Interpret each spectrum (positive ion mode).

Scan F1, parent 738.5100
strong (>30%): 597.4869 [C39H65O4+] 598.4908
medium (5-30%): 599.4977 317.2359 [C20H31NO2+•] 261.2061 [C14H29O4+] 337.2640
weak (<5%): 284.2236 306.2671 263.2227 [C14H31O4+] 121.0745
Assignment: Lipid: PE 36:5 (C41H72NO8P, [M+H]+). Retention time: 382 s.

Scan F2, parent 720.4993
strong (>30%): 384.2221 [C23H29FN2O2+•] 304.2517 [C14H31FN5O+] 720.4991 [precursor]
medium (5-30%): 385.2254 286.2401 [C14H29FN5+] 305.2552
weak (<5%): 702.4879 [C41H61FN7O2+ (H2O lost)] 287.2433 386.2281 703.4920
Assignment: C41H63FN7O3+ fits the precursor and fragments; [M+H]+ of C41H62FN7O3. Structure not assigned. Retention time: 391 s.

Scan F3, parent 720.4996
strong (>30%): 384.2223 [C23H29FN2O2+•] 304.2517 [C14H31FN5O+] 720.4990 [precursor]
medium (5-30%): 385.2254 286.2404 [C14H29FN5+] 305.2551
weak (<5%): 702.4883 [C41H61FN7O2+ (H2O lost)] 287.2437 386.2287 703.4922
Assignment: C41H63FN7O3+ fits the precursor and fragments; [M+H]+ of C41H62FN7O3. Structure not assigned. Retention time: 392 s.

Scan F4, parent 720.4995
strong (>30%): 384.2222 [C23H29FN2O2+•] 304.2517 [C14H31FN5O+] 720.4993 [precursor]
medium (5-30%): 385.2256 305.2551 286.2400 [C14H29FN5+] 702.4883 [C41H61FN7O2+ (H2O lost)]
weak (<5%): 287.2433 386.2284 703.4929
Assignment: Best formula C41H62FN7O3 as [M+H]+; not identified further. Retention time: 394 s.

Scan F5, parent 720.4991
strong (>30%): 384.2220 [C23H29FN2O2+•] 304.2515 [C14H31FN5O+] 720.4985 [precursor]
medium (5-30%): 385.2256 286.2399 [C14H29FN5+] 305.2549
weak (<5%): 702.4870 [C41H61FN7O2+ (H2O lost)] 386.2322 287.2424 703.4913
Assignment: Best formula C41H62FN7O3 as [M+H]+; not identified further. Retention time: 395 s.

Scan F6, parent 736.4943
strong (>30%): 595.4711 [C39H63O4+] 596.4744
medium (5-30%): 597.4778 304.2516 121.0741 261.2065 [C14H29O4+] 335.2483
weak (<5%): 135.0910 107.0568 733.5427
Assignment: PE 36:6, C41H70NO8P, [M+H]+; phosphatidylethanolamine by its class-specific fragments. Retention time: 410 s.

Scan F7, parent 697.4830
strong (>30%): 599.5026 [C39H67O4+ (H3PO4 lost)] 600.5059
medium (5-30%): 263.2213 [C14H31O4+] 337.2627 601.5096 597.4855 [C39H65O4+ (H5O4P lost)] 109.0730 245.2105 [C14H29O3+] 123.0900 95.0557
Assignment: Ion C39H70O8P+, likely [M+H]+ of C39H69O8P; structure open. (p = 0.93). Retention time: 489 s.

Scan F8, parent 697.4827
strong (>30%): 599.5032 [C39H67O4+ (H3PO4 lost)] 600.5061
medium (5-30%): 263.2227 [C14H31O4+] 337.2646 601.5104 95.0559 109.0725 245.2108 [C14H29O3+] 123.0904 154.9878
Assignment: Ion C39H70O8P+, likely [M+H]+ of C39H69O8P; structure open. Class: Glycerophospholipids. (p = 0.94). Retention time: 491 s.

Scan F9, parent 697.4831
strong (>30%): 599.5029 [C39H67O4+ (H3PO4 lost)] 600.5055
medium (5-30%): 337.2642 263.2241 601.5052 123.0896 95.0546 154.9863 109.0731
weak (<5%): 81.0374
Assignment: Ion C39H70O8P+, likely [M+H]+ of C39H69O8P; structure open. Class: Glycerophospholipids. (p = 0.93). Retention time: 494 s.

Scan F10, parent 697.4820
strong (>30%): 599.5027 [C39H67O4+ (H3PO4 lost)] 600.5073
medium (5-30%): 263.2216 [C14H31O4+] 337.2626 601.5085 95.0553 245.2096 264.2243 135.0914 137.1072
Assignment: Ion C39H70O8P+, likely [M+H]+ of C39H69O8P; structure open. Class: Glycerophospholipids. (p = 0.93). Retention time: 496 s.

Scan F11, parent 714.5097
strong (>30%): 621.4860 [C34H70O7P+ (C5H3NO lost)] 599.5045 573.4855 [C37H65O4+]
medium (5-30%): 120.9388 600.5052 574.4885 263.2235 [C17H29NO+•] 163.9860 622.4886 95.0554
Assignment: [M+H]+ of PE 34:3, C39H72NO8P (rule-based lipid annotation). Retention time: 516 s.

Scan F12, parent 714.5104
strong (>30%): 621.4857 [C34H70O7P+ (C5H3NO lost)] 599.5017 573.4886 [C37H65O4+]
medium (5-30%): 600.5074 120.9388 574.4885 263.2214 [C14H31O4+] 622.4891 123.0898 439.2169
Assignment: Lipid: PE 34:3 (C39H72NO8P, [M+H]+). Retention time: 517 s.

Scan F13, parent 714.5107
strong (>30%): 573.4867 [C37H65O4+] 599.5027 621.4858 [C34H70O7P+ (C5H3NO lost)] 574.4889
medium (5-30%): 120.9391 600.5063 263.2209 [C14H31O4+] 622.4825 [C33H69NO7P+ (C6H4O lost)] 711.5558 123.0897
Assignment: Fragments are those of a phosphatidylethanolamine. Mass fits PE 34:3, C39H72NO8P, as [M+H]+. Retention time: 520 s.

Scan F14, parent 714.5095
strong (>30%): 573.4872 [C37H65O4+] 574.4904 621.4836 [C34H70O7P+ (C5H3NO lost)]
medium (5-30%): 599.5029 263.2225 [C14H31O4+] 711.5730 575.4959 600.5060 120.9389 123.0890
Assignment: Lipid: PE 34:3 (C39H72NO8P, [M+H]+). Retention time: 525 s.

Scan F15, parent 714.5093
strong (>30%): 573.4869 [C37H65O4+] 574.4901
medium (5-30%): 599.5021 621.4850 [C34H70O7P+ (C5H3NO lost)] 575.4894 711.5765 263.2219 [C14H31O4+] 95.0550 600.5029 712.5817
Assignment: Level 3: PE 34:3 | C39H72NO8P | [M+H]+. Retention time: 527 s.

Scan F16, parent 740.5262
strong (>30%): 599.5031 [C39H67O4+] 600.5071
medium (5-30%): 601.5090 263.2219 [C14H31O4+] 306.2671 337.2640
weak (<5%): 95.0552 123.0898 109.0726 81.0376
Assignment: phosphatidylethanolamine; PE 36:4; C41H74NO8P; [M+H]+. Retention time: 528 s.

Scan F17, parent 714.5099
strong (>30%): 573.4885 [C37H65O4+] 574.4901
medium (5-30%): 599.5045 621.4860 [C34H70O7P+ (C5H3NO lost)] 575.4929 711.5761 237.2050 600.5058 263.2206 [C14H31O4+]
weak (<5%): 95.0543
Assignment: PE 34:3, C39H72NO8P, [M+H]+; phosphatidylethanolamine by its class-specific fragments. Retention time: 528 s.

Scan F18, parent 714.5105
strong (>30%): 573.4863 [C37H65O4+] 574.4903
medium (5-30%): 711.5786 575.4960 599.5029 621.4839 [C34H70O7P+ (C5H3NO lost)] 237.2060 263.2244
weak (<5%): 337.2643 81.0378
Assignment: Level 3: PE 34:3 | C39H72NO8P | [M+H]+. Only the total of carbons and double bonds is known. Retention time: 530 s.

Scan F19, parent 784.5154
strong (>30%): 599.5032 [C39H67O4+] 600.5066 184.0527
medium (5-30%): 601.5092 337.2638 263.2233 185.0531 350.2604 597.4882
weak (<5%): 123.0907
Assignment: PS 36:4, C42H74NO10P, [M+H]+; phosphatidylserine by its class-specific fragments. Sum composition; the individual chains are not resolved. Retention time: 549 s.

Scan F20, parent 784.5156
strong (>30%): 599.5032 [C39H67O4+] 600.5060
medium (5-30%): 184.0525 263.2223 [C14H31O4+] 337.2631 601.5092 350.2598 597.4870
weak (<5%): 185.0522 95.0553
Assignment: Lipid: PS 36:4 (C42H74NO10P, [M+H]+). Retention time: 552 s.

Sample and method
Sample origin: Asterophora lycoperdoides
MS platform: impact HD
Extract: methanol
Setting: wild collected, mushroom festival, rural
Material: mushroom fruiting body tissue
Data set: Mount Pisgah Mushrooms 2019 Samples
